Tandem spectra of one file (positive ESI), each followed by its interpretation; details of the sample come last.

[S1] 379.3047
  71.0855 / 999 (C5H11+)
  57.0701 / 654 (C4H9+)
  59.0494 / 323 (C3H7O+)
  185.1534 / 155 (C11H21O2+)
  89.0596 / 144 (C4H9O2+)
  133.0858 / 120 (C6H13O3+)
  171.1741 / 75 (C11H23O+)
  117.0908 / 57 (C6H13O2+)
  151.0963 / 55 (C6H15O4+)
  213.1847 / 45
  229.2160 / 41 (C14H29O2+)
  113.1323 / 38
  103.0752 / 35
  72.0888 / 33
  191.1275 / 28
  209.1380 / 25
-> Likely formula C20H42O6 ([M+H]+, ion C20H43O6+). Confidence 0.97. Elutes at 6.4 min.
Possible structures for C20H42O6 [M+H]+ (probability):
- CCCCCCCCOCC(C)OCC(C)OCCOCCOCCO (in silico), p=0.08
- CCCCC(CC)COCC(C)OCC(C)OCCOCCOCCO (in silico), p=0.05
- not listed, p=0.87

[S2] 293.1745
  149.0232 / 999 (C8H5O3+)
  71.0855 / 248 (C5H11+)
  85.1011 / 124 (C6H13+)
  57.0701 / 114 (C4H9+)
  167.0337 / 58 (C8H7O4+)
  150.0266 / 50
  275.2002 / 38
  81.0698 / 31
  190.0498 / 29
  95.0854 / 26
  151.1113 / 24
  109.1012 / 23
  93.0698 / 22
  107.0855 / 22
-> Likely formula C17H24O4 ([M+H]+, ion C17H25O4+). Confidence 1.00. Elutes at 6.5 min.

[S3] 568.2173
  149.0596 / 999 (C9H9O2+)
  193.0859 / 250 (C11H13O3+)
  105.0334 / 114 (C7H5O+)
  150.0629 / 47
  71.0855 / 25
  341.1015 / 23
-> Likely formula C30H30O10 ([M+NH4]+, ion C30H34NO10+). Confidence 0.99. Elutes at 6.7 min.
Possible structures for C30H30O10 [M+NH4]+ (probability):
- O=C(OCCOCCOC(=O)c1ccccc1C(=O)OCCOCCOC(=O)c1ccccc1)c1ccccc1 (in silico), p=0.19
- not listed, p=0.81

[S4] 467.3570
  71.0855 / 999 (C5H11+)
  57.0701 / 649 (C4H9+)
  89.0596 / 355 (C4H9O2+)
  59.0494 / 329 (C3H7O+)
  133.0858 / 280 (C6H13O3+)
  213.1846 / 171 (C13H25O2+)
  171.1741 / 104 (C11H23O+)
  239.1487 / 83 (C10H23O6+)
  199.1690 / 67 (C12H23O2+)
  229.2159 / 51 (C14H29O2+)
  185.1536 / 50 (C11H21O2+)
  177.1120 / 48 (C8H17O4+)
  117.0909 / 46 (C6H13O2+)
  113.1323 / 46 (C8H17+)
  87.0440 / 32
  72.0889 / 29
  97.1011 / 21
  103.0752 / 21
-> Composition C24H51O8+; not identified further. Class: Organooxygen compounds. Confidence 0.97. Elutes at 6.5 min.

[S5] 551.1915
  149.0596 / 999 (C9H9O2+)
  193.0860 / 167 (C11H13O3+)
  105.0335 / 142 (C7H5O+)
  150.0630 / 45
-> Composition C30H31O10+; not identified further. Class: Benzene and substituted derivatives. Confidence 0.99. Elutes at 6.7 min.

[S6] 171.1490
  171.1491 / 999 (C9H19N2O+ precursor)
  89.0709 / 570 (C3H9N2O+ (C6H10 lost))
  72.0444 / 281 (C3H6NO+ (C6H13N lost))
  130.0499 / 247
  84.0444 / 141 (C4H6NO+ (C5H13N lost))
  83.0855 / 80 (C6H11+ (C3H8N2O lost))
  148.9769 / 42
  153.0907 / 31
  55.0545 / 30 (C4H7+)
  130.0859 / 23
  107.0855 / 23 (C8H11+ (CH8N2O lost))
  109.1010 / 23 (C8H13+ (CH6N2O lost))
  148.0181 / 23
  93.0701 / 22
  125.0962 / 21
  130.1590 / 21
  111.0803 / 20
  69.0699 / 18
-> Likely formula C9H18N2O ([M+H]+, ion C9H19N2O+). Confidence 0.92. Elutes at 6.5 min.
Possible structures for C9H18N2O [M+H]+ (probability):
- 3-Cyclohexyl-1,1-dimethylurea, CN(C)C(=O)NC1CCCCC1, p=0.14
- not listed, p=0.86

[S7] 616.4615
  71.0855 / 999 (C5H11+)
  57.0701 / 609 (C4H9+)
  89.0596 / 512 (C4H9O2+)
  133.0858 / 408 (C6H13O3+)
  59.0494 / 310 (C3H7O+)
  171.1741 / 178
  177.1119 / 167 (C8H17O4+)
  371.2272 / 121
  229.2160 / 106 (C14H29O2+)
  616.4612 / 66 (C30H66NO11+ precursor)
  87.0440 / 64 (C4H7O2+)
  113.1323 / 63 (C8H17+)
  117.0909 / 47 (C6H13O2+)
  131.0701 / 30 (C6H11O3+)
  221.1383 / 30 (C10H21O5+)
  411.2592 / 26
  175.0966 / 25 (C8H15O4+)
  72.0888 / 23
-> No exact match. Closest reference: Polidocanol, CCCCCCCCCCCCOCCOCCOCCOCCOCCOCCOCCOCCOCCO ([M+NH4]+ 600.4681), shifted by +15.9949 (+O). That gives C30H62O11 ([M+NH4]+). Treat the relationship as a lead only. Elutes at 6.4 min.

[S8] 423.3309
  71.0855 / 999 (C5H11+)
  57.0701 / 636 (C4H9+)
  59.0494 / 316 (C3H7O+)
  89.0596 / 282 (C4H9O2+)
  133.0858 / 101 (C6H13O3+)
  171.1741 / 92 (C11H23O+)
  185.1535 / 86 (C11H21O2+)
  195.1226 / 80 (C8H19O5+)
  177.1120 / 60 (C8H17O4+)
  117.0909 / 52 (C6H13O2+)
  213.1847 / 51 (C13H25O2+)
  229.2159 / 47 (C14H29O2+)
  113.1323 / 43 (C8H17+)
  72.0888 / 28
  253.1642 / 21
-> Likely formula C22H46O7 ([M+H]+, ion C22H47O7+). Class: Organooxygen compounds. Confidence 0.95. Elutes at 6.4 min.
Possible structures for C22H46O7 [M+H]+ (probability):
- CCCCCCCCOCC(C)OCC(C)OCCOCCOCCOCCO (in silico), p=0.16
- CCCCCCCCCCOCCOCCOCCOCCOCCOCCO, p=0.04
- not listed, p=0.80

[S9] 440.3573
  71.0855 / 999 (C5H11+)
  57.0701 / 602 (C4H9+)
  59.0494 / 340 (C3H7O+)
  89.0596 / 290 (C4H9O2+)
  171.1741 / 204 (C11H23O+)
  229.2160 / 149 (C14H29O2+)
  133.0858 / 131 (C6H13O3+)
  177.1119 / 126 (C8H17O4+)
  195.1226 / 117 (C8H19O5+)
  423.3309 / 82 (C22H47O7+ (NH3 lost))
  113.1323 / 71 (C8H17+)
  253.1643 / 58 (C11H25O6+)
  117.0909 / 53 (C6H13O2+)
  235.1536 / 45 (C11H23O5+)
  72.0888 / 37
  147.1014 / 26
  293.1956 / 22
  97.1011 / 21
-> Likely formula C22H46O7 ([M+NH4]+, ion C22H50NO7+). Confidence 0.99. Elutes at 6.5 min.
Possible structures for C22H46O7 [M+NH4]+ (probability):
- CCCCCCCCOCC(C)OCC(C)OCCOCCOCCOCCO (in silico), p=0.19
- CCCCC(CC)COCC(C)OCC(C)OCCOCCOCCOCCO (in silico), p=0.03
- not listed, p=0.78

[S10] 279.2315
  95.0855 / 999 (C7H11+)
  81.0699 / 954 (C6H9+)
  67.0543 / 628 (C5H7+)
  279.2316 / 498 (C18H31O2+ precursor)
  109.1012 / 385 (C8H13+)
  123.1167 / 268 (C9H15+)
  137.1324 / 218 (C10H17+)
  149.0232 / 138
  173.1325 / 122
  121.1011 / 111 (C9H13+)
  93.0699 / 103 (C7H9+)
  69.0700 / 103 (C5H9+)
  107.0855 / 101 (C8H11+)
  135.1167 / 98 (C10H15+)
  151.1480 / 80 (C11H19+)
  83.0855 / 77 (C6H11+)
  149.1324 / 76 (C11H17+)
  261.2211 / 70 (C18H29O+ (H2O lost))
-> Composition C18H31O2+; not identified further. Class: Fatty Acyls. Confidence 1.00. Elutes at 6.5 min.

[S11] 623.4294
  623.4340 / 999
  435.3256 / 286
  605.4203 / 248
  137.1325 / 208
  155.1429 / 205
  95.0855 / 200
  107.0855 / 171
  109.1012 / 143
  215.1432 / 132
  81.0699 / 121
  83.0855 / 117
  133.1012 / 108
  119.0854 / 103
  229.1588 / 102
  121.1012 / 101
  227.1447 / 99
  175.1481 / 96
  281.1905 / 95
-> Unknown. Elutes at 6.6 min.

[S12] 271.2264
  95.0854 / 999 (C7H11+)
  271.2267 / 974 (C16H31O3+ precursor)
  109.1011 / 719 (C8H13+)
  81.0698 / 639 (C6H9+)
  97.1011 / 605 (C7H13+)
  83.0854 / 576 (C6H11+)
  69.0699 / 541 (C5H9+)
  123.1167 / 350 (C9H15+)
  217.1948 / 319
  57.0337 / 314 (C3H5O+)
  135.1167 / 309 (C10H15+)
  111.1168 / 291 (C8H15+)
  235.2054 / 284 (C16H27O+ (2 H2O lost))
  121.1011 / 253 (C9H13+)
  67.0543 / 223 (C5H7+)
  207.2106 / 202
  57.0701 / 201 (C4H9+)
  137.1325 / 192 (C10H17+)
-> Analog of FA 16:1; mass difference +15.9949, +O. That gives C16H30O3 ([M+H]+). Likely change: an extra oxygen (hydroxylated or oxidized form). The scaffold is a hypothesis. Elutes at 6.5 min.

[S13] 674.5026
  71.0855 / 999 (C5H11+)
  57.0701 / 602 (C4H9+)
  89.0596 / 402 (C4H9O2+)
  59.0494 / 383 (C3H7O+)
  133.0858 / 292 (C6H13O3+)
  229.2160 / 243 (C14H29O2+)
  171.1741 / 184 (C11H23O+)
  117.0909 / 120 (C6H13O2+)
  177.1119 / 119 (C8H17O4+)
  371.2271 / 83 (C16H35O9+)
  113.1323 / 67 (C8H17+)
  674.5043 / 62 (C33H72NO12+ precursor)
  87.0440 / 60 (C4H7O2+)
  101.0960 / 35
  429.2689 / 27
  72.0888 / 24
  221.1380 / 22
  131.0702 / 21
-> Likely formula C33H68O12 ([M+NH4]+, ion C33H72NO12+). Class: Organooxygen compounds. Confidence 0.98. Elutes at 6.8 min.
Possible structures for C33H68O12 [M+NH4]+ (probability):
- CCCCCCCCOCC(C)OCC(C)OCC(C)OCCOCCOCCOCCOCCOCCOCCOCCO (in silico), p=0.21
- CCCCCCCCCCCOCCOCCOCCOCCOCCOCCOCCOCCOCCOCCOCCO, p=0.04
- not listed, p=0.75

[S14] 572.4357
  71.0855 / 999 (C5H11+)
  57.0701 / 612 (C4H9+)
  89.0596 / 441 (C4H9O2+)
  133.0858 / 394 (C6H13O3+)
  59.0493 / 296 (C3H7O+)
  171.1741 / 186 (C11H23O+)
  177.1120 / 132 (C8H17O4+)
  327.2009 / 129 (C14H31O8+)
  229.2160 / 109 (C14H29O2+)
  113.1324 / 65 (C8H17+)
  572.4364 / 49 (C28H62NO10+ precursor)
  117.0909 / 46 (C6H13O2+)
  87.0439 / 45 (C4H7O2+)
  385.2427 / 34
  221.1380 / 33
  367.2318 / 27
  101.0960 / 25
  72.0888 / 25
-> Likely formula C28H58O10 ([M+NH4]+, ion C28H62NO10+). Confidence 0.99. Elutes at 6.4 min.
Possible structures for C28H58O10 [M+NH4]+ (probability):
- CCCCCCCCOCC(C)OCC(C)OCCOCCOCCOCCOCCOCCOCCO (in silico), p=0.13
- CCCCCCCCCCOCCOCCOCCOCCOCCOCCOCCOCCOCCO, p=0.03
- not listed, p=0.84

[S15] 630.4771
  71.0855 / 999 (C5H11+)
  57.0701 / 642 (C4H9+)
  59.0494 / 410 (C3H7O+)
  89.0596 / 363 (C4H9O2+)
  133.0858 / 308 (C6H13O3+)
  229.2161 / 269 (C14H29O2+)
  171.1742 / 175 (C11H23O+)
  117.0909 / 116 (C6H13O2+)
  177.1120 / 102 (C8H17O4+)
  327.2010 / 94 (C14H31O8+)
  113.1323 / 67 (C8H17+)
  630.4794 / 57 (C31H68NO11+ precursor)
  87.0440 / 46 (C4H7O2+)
  101.0960 / 37
  385.2432 / 33
  221.1381 / 29
  72.0889 / 25
  97.1012 / 21
-> Likely formula C31H64O11 ([M+NH4]+, ion C31H68NO11+). Class: Organooxygen compounds. Confidence 0.97. Elutes at 6.8 min.
Possible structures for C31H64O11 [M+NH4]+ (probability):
- CCCCCCCCOCC(C)OCC(C)OCC(C)OCCOCCOCCOCCOCCOCCOCCO (in silico), p=0.15
- CCCCCCCCCCCOCCOCCOCCOCCOCCOCCOCCOCCOCCOCCO, p=0.03
- not listed, p=0.82

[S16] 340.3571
  155.1429 / 999 (C10H19O+)
  340.3570 / 534 (C22H46NO+ precursor)
  186.2215 / 145 (C12H28N+)
  71.0492 / 71 (C4H7O+)
  95.0854 / 61 (C7H11+)
  113.0960 / 54 (C7H13O+)
  156.1463 / 52
  81.0698 / 44 (C6H9+)
  85.1011 / 43 (C6H13+)
-> Composition C22H46NO+; not identified further. Confidence 1.00. Elutes at 6.6 min.

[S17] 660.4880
  71.0855 / 999 (C5H11+)
  57.0701 / 599 (C4H9+)
  89.0596 / 588 (C4H9O2+)
  133.0858 / 463 (C6H13O3+)
  59.0494 / 286 (C3H7O+)
  177.1120 / 180 (C8H17O4+)
  171.1741 / 154 (C11H23O+)
  415.2532 / 102 (C18H39O10+)
  229.2160 / 92 (C14H29O2+)
  87.0440 / 80 (C4H7O2+)
  660.4888 / 68 (C32H70NO12+ precursor)
  113.1323 / 61 (C8H17+)
  117.0909 / 58 (C6H13O2+)
  131.0702 / 37
  221.1380 / 37
  175.0962 / 33
  455.2845 / 25
  72.0889 / 23
-> Likely formula C32H66O12 ([M+NH4]+, ion C32H70NO12+). Confidence 0.98. Elutes at 6.4 min.
Possible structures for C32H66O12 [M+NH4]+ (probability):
- CCCCCCCCOCC(C)OCC(C)OCCOCCOCCOCCOCCOCCOCCOCCOCCO (in silico), p=0.15
- CCCCCCCCCCOCCOCCOCCOCCOCCOCCOCCOCCOCCOCCOCCO, p=0.03
- not listed, p=0.82

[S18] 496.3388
  184.0731 / 999 (C5H15NO4P+)
  104.1069 / 849 (C5H14NO+)
  496.3404 / 287 (C24H51NO7P+ precursor)
  86.0963 / 155 (C5H12N+)
  478.3288 / 78 (C24H49NO6P+ (H2O lost))
  124.9996 / 52 (C2H6O4P+)
  60.0810 / 44 (C3H10N+)
  71.0855 / 38
  213.1847 / 31
  57.0701 / 30
  313.2733 / 28
  185.0769 / 27
  89.0596 / 26
  199.1691 / 24
  105.1101 / 22
-> LPC 16:0, C24H50NO7P, [M+H]+; lysophosphatidylcholine by its class-specific fragments. Elutes at 6.5 min.

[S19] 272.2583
  62.0602 / 999 (C2H8NO+)
  272.2580 / 235 (C16H34NO2+ precursor)
  57.0702 / 132 (C4H9+)
  255.2316 / 125 (C16H31O2+ (NH3 lost))
  95.0855 / 88 (C7H11+)
  71.0856 / 69 (C5H11+)
  109.1012 / 58 (C8H13+)
  81.0699 / 57 (C6H9+)
  69.0700 / 55 (C5H9+)
  85.1012 / 52 (C6H13+)
  83.0855 / 48 (C6H11+)
  127.1117 / 46 (C8H15O+)
  97.1012 / 46 (C7H13+)
  254.2473 / 42 (C16H32NO+ (H2O lost))
  67.0543 / 32
  217.1949 / 31
  111.1168 / 29
  123.1168 / 28
-> [M+H]+ of NAE 14:0, C16H33NO2 (rule-based lipid annotation). Elutes at 6.7 min.

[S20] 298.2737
  95.0854 / 999 (C7H11+)
  97.1012 / 971 (C7H13+)
  83.0855 / 944 (C6H11+)
  81.0699 / 824 (C6H9+)
  69.0699 / 819 (C5H9+)
  109.1012 / 747 (C8H13+)
  298.2734 / 703 (C18H36NO2+ precursor)
  57.0701 / 659 (C4H9+)
  85.0647 / 489 (C5H9O+)
  111.1168 / 470 (C8H15+)
  123.1167 / 464 (C9H15+)
  71.0492 / 458 (C4H7O+)
  263.2368 / 405 (C18H31O+ (H2O + NH3 lost))
  67.0543 / 344 (C5H7+)
  121.1010 / 324 (C9H13+)
  135.1167 / 283 (C10H15+)
  71.0856 / 273 (C5H11+)
  99.0804 / 271 (C6H11O+)
-> Composition C18H36NO2+; not identified further. Confidence 1.00. Elutes at 6.6 min.

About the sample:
Source given for the study: built environment
Acquired on: Q Exactive
Study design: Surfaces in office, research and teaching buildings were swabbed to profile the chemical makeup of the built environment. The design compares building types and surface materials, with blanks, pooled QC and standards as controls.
Run details: setting: office building; surface location: building_door_handle; method: C18 positive ESI Q Exactive Plus; material: metal surface swab; extract: 50% ethanol
Title: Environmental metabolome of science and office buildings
Tags: built environment
